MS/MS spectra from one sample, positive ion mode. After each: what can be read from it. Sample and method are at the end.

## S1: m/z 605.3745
177.1120 10 C8H17O4+
147.1015 25 C7H15O3+
134.0893 5
133.0860 56 C6H13O3+
117.0912 6 C6H13O2+
104.0790 5
103.0757 96 C5H11O2+
90.0635 5
89.0602 100 C4H9O2+
87.0446 16 C4H7O2+
-> Composition C27H57O14+; not identified further. Class: Organooxygen compounds. Elutes at 239 s.

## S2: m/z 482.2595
261.1328 20 C12H21O6+
249.1328 23 C11H21O6+
217.1068 100 C10H17O5+
187.0963 95 C9H15O4+
173.0807 49 C8H13O4+
161.0806 23 C7H13O4+
155.0701 96
143.0701 42 C7H11O3+
115.0755 22 C6H11O2+
111.0443 65 C6H7O2+
-> Ion C21H40NO11+, likely [M+NH4]+ of C21H36O11; structure open. Elutes at 235 s.

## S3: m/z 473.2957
298.1937 5
297.1905 18 C13H29O7+ (C8H16O4 lost)
177.1120 7 C8H17O4+
147.1015 25 C7H15O3+
134.0892 4
133.0859 35 C6H13O3+
104.0790 8
103.0757 100 C5H11O2+
89.0602 62 C4H9O2+
87.0446 6 C4H7O2+
-> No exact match. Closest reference: undecaethylene glycol, OCCOCCOCCOCCOCCOCCOCCOCCOCCOCCOCCO ([M+H]+ 503.3062), shifted by -30.0106 (-CH2O). Formula C21H44O11, [M+H]+. Treat the relationship as a lead only. Elutes at 237 s.

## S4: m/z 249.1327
217.1069 44 C10H17O5+ (CH4O lost)
193.0606 19
187.0965 42 C9H15O4+ (C2H6O2 lost)
173.0808 31 C8H13O4+ (C3H8O2 lost)
161.0807 41 C7H13O4+ (C4H8O2 lost)
155.0701 44
143.0702 44 C7H11O3+ (C4H10O3 lost)
129.0547 38 C6H9O3+ (C5H12O3 lost)
115.0756 67 C6H11O2+ (C5H10O4 lost)
111.0443 100 C6H7O2+ (C5H14O4 lost)
-> Ion C11H21O6+, likely [M+H]+ of C11H20O6; structure open. Elutes at 237 s.
Possible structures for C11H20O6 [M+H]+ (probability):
6-O-[2-(2-hydroxyethoxy)ethyl] 1-O-methyl hexanedioate, COC(=O)CCCCC(=O)OCCOCCO (in silico): 0.13
O=C(O)CCCCCC(=O)OCCOCCO (in silico): 0.04
other: 0.83

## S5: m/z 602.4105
602.4105 38 C28H60NO12+ precursor
219.0763 3
155.0699 4
147.1015 28 C7H15O3+
133.0859 8 C6H13O3+
117.0911 9 C6H13O2+
104.0789 4
103.0757 100 C5H11O2+
89.0602 18 C4H9O2+
87.0445 6 C4H7O2+
-> Ion C28H60NO12+, likely [M+NH4]+ of C28H56O12; structure open. Elutes at 234 s.

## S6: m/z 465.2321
433.2065 16 C20H33O10+ (CH4O lost)
217.1069 62 C10H17O5+
187.0964 64 C9H15O4+
173.0808 38 C8H13O4+
161.0808 21 C7H13O4+
155.0702 100
143.0703 25 C7H11O3+
129.0547 16 C6H9O3+
115.0756 19 C6H11O2+
111.0443 60 C6H7O2+
-> Ion C21H37O11+, likely [M+H]+ of C21H36O11; structure open. Class: Carboxylic acids and derivatives. Elutes at 240 s.

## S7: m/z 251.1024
251.1024 67 C12H15N2O4+ precursor
217.0381 69
193.0606 59 C9H9N2O3+ (C3H6O lost)
181.0620 100 C8H9N2O3+ (C4H6O lost)
175.0500 43 C9H7N2O2+ (C3H8O2 lost)
163.0276 91
155.0701 68
153.0489 47
111.0443 40 C6H7O2+ (C6H8N2O2 lost)
103.0757 38 C5H11O2+ (C7H4N2O2 lost)
-> Ion C12H15N2O4+, likely [M+H]+ of C12H14N2O4; structure open. Elutes at 234 s.

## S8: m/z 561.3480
219.0762 11
177.1120 8 C8H17O4+
147.1015 22 C7H15O3+
133.0859 49 C6H13O3+
117.0912 5 C6H13O2+
107.0706 5
104.0790 5
103.0757 94 C5H11O2+
89.0602 100 C4H9O2+
87.0446 12 C4H7O2+
-> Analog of HO-PEG13-OH (OCCOCCOCCOCCOCCOCCOCCOCCOCCOCCOCCOCCOCCO); mass difference -30.0106, -CH2O. So [M+H]+ of C25H52O13. Treat the relationship as a lead only. Elutes at 236 s.

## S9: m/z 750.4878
155.0702 4
149.0709 12
147.1015 20 C7H15O3+
133.0859 15 C6H13O3+
117.0912 11 C6H13O2+
113.0599 4
104.0790 6
103.0757 100 C5H11O2+
89.0602 37 C4H9O2+
87.0446 13 C4H7O2+
-> Ion C34H72NO16+, likely [M+NH4]+ of C34H68O16; structure open. Class: Organooxygen compounds. Elutes at 245 s.
Possible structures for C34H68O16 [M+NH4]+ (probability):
C=CCOCCOCCOCCOCCOCCOCCOCCOCCOCCOCCOCCOCCOCCOCCOCCOC: 0.44
C=C(C)OCCOCCOCCOCCOCCOCCOCCOCCOCCOCCOCCOCCOCCOCCOCCOC (in silico): 0.03
C=COCCCOCCOCCOCCOCCOCCOCCOCCOCCOCCOCCOCCOCCOCCOCCOC: 0.03
COCCOCCOCCOCCOCCOCCOCCOCCOCCOCCOCCOCCOCCOCCOC1CCCCO1 (in silico): 0.03
other: 0.47

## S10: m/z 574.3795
574.3792 7 C26H56NO12+ precursor
207.1127 7
149.0712 4
147.1015 22 C7H15O3+
133.0860 9 C6H13O3+
117.0912 8 C6H13O2+
104.0803 5
103.0757 100 C5H11O2+
89.0602 19 C4H9O2+
87.0445 9 C4H7O2+
-> Ion C26H56NO12+, likely [M+NH4]+ of C26H52O12; structure open. Class: Organooxygen compounds. Elutes at 239 s.
Possible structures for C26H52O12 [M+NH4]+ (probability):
C=CCOCCOCCOCCOCCOCCOCCOCCOCCOCCOCCOCCOC: 0.50
COCCOCCOCCOCCOCCOCCOCCOCCOCCOCCOC1CCCCO1: 0.06
COCCOCCOCCOCCOCCOCCOCCOCCOCCOCCC(=O)OC(C)(C)C: 0.05
other: 0.39

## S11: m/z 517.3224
177.1120 10 C8H17O4+
147.1015 26 C7H15O3+
133.0859 55 C6H13O3+
123.0918 5
117.0911 4
104.0790 6
103.0757 97 C5H11O2+
90.0634 4
89.0602 100 C4H9O2+
87.0446 11 C4H7O2+
-> Composition C23H49O12+; not identified further. Class: Organooxygen compounds. Elutes at 234 s.

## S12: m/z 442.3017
327.1550 14
251.1024 24
211.0711 11
193.0607 30
147.1015 26 C7H15O3+
133.0859 12 C6H13O3+
103.0757 100 C5H11O2+
89.0602 24 C4H9O2+
87.0445 13 C4H7O2+
83.0861 12 C6H11+
-> Composition C20H44NO9+; not identified further. Elutes at 235 s.

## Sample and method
Organism or sample type: Homo sapiens
Acquired on: Q Exactive
Study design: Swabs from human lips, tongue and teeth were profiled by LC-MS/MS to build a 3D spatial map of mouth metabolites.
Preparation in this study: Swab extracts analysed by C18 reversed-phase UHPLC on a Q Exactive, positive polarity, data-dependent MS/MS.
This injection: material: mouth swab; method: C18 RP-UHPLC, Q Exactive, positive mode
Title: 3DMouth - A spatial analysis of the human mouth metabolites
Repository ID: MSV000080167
